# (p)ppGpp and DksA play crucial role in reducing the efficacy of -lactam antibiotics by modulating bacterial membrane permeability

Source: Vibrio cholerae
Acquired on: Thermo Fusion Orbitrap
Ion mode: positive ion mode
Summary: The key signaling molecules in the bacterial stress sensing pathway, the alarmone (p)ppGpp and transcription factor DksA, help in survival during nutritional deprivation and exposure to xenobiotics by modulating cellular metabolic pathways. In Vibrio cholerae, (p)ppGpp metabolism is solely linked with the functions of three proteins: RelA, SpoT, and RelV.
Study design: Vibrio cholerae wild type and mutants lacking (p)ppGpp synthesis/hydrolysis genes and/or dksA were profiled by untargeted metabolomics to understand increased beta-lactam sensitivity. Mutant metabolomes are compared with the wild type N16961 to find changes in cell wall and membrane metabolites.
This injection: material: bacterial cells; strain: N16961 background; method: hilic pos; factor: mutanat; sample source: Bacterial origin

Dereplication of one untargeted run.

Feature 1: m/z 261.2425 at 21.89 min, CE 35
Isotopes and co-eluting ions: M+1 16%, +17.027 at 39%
57.0702	32	C4H9+
59.0495	100	C3H7O+
71.0860	25	C5H11+
71.9375	4
85.1015	15	C6H13+
90.0536	4
102.0886	5
103.0759	40	C5H11O2+
112.8962	82
193.1523	5
Interpretation: C15H33O3+; most likely C15H32O3 as [M+H]+. No structure assigned. Likely class: Organooxygen compounds. Confidence 0.96.
Structure candidates for C15H32O3 [M+H]+, most likely first: 1-[2-(2-methoxyethoxy)ethoxy]decane, CCCCCCCCCCOCCOCCOC 0.45; something else 0.55

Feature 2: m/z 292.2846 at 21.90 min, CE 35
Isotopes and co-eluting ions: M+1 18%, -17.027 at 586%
57.0338	4	C3H5O+
57.0703	47	C4H9+
59.0495	100	C3H7O+
69.0701	4
71.0860	55	C5H11+
83.0858	3
85.1016	47	C6H13+
107.9322	2
114.8934	3
117.0915	15	C6H13O2+
135.1022	7	C6H15O3+
135.1566	2
233.9485	2
281.9960	3
Interpretation: C16H38NO3+; most likely C16H34O3 as [M+NH4]+. No structure assigned. Confidence 0.95.

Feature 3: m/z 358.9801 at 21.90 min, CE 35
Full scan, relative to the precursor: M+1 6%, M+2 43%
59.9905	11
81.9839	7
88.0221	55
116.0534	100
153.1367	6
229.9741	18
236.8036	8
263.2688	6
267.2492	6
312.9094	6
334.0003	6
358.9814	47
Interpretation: Not annotated.

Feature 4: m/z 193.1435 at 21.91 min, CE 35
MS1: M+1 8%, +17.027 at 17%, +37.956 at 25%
58.9284	4
59.0495	100	C3H7O+
78.9220	4
86.0196	5
187.1668	5
Interpretation: Composition C9H21O4+; not identified further. Confidence 0.96.

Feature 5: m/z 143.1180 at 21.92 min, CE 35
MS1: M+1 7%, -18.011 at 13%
71.0606	23	C3H7N2+
84.0812	21	C5H10N+
96.0810	23	C6H10N+
102.0919	16	C5H12NO+
125.1079	32	C7H13N2+
130.9350	15
136.0165	15
143.1184	100	precursor
Interpretation: Composition C7H15N2O+; not identified further. Confidence 1.00.

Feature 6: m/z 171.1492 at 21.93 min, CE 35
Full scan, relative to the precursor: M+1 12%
55.0545	42	C4H7+
65.0025	19	C4HO+
72.0449	100	C3H6NO+
76.8825	19
78.0105	18
89.0712	51	C3H9N2O+
112.8960	29
171.1499	50	precursor
Interpretation: C9H19N2O+; most likely C9H18N2O as [M+H]+. No structure assigned. Confidence 0.93.
Structure candidates for C9H18N2O [M+H]+, most likely first: 3-Cyclohexyl-1,1-dimethylurea, CN(C)C(=O)NC1CCCCC1 0.25; something else 0.75

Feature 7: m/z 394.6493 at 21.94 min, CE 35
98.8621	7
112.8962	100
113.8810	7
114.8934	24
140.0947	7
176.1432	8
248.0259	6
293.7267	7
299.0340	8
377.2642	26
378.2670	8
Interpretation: Unknown.

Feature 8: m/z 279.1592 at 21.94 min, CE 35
52.9331	7
57.0703	37	C4H9+
58.0737	7
59.0495	70	C3H7O+
60.0526	8
63.0098	8
71.0858	20	C5H11+
85.1015	17	C6H13+
96.9323	7
103.0758	41	C5H11O2+
121.0287	8	C7H5O2+
121.0863	10	C5H13O3+
140.9358	6
149.0240	100	C8H5O3+
149.9729	8
149.9922	11
149.9991	10
150.0052	9
173.0526	9
201.0471	33
219.0577	48
Interpretation: Composition C16H23O4+; not identified further. Confidence 0.97.
Structure candidates for C16H22O4 [M+H]+, most likely first: Diisobutyl phthalate, CC(C)COC(=O)c1ccccc1C(=O)OCC(C)C 0.14; Dibutyl phthalate, CCCCOC(=O)c1ccccc1C(=O)OCCCC 0.06; Octyl hydrogen phthalate, CCCCCCCCOC(=O)c1ccccc1C(=O)O 0.06; something else 0.74
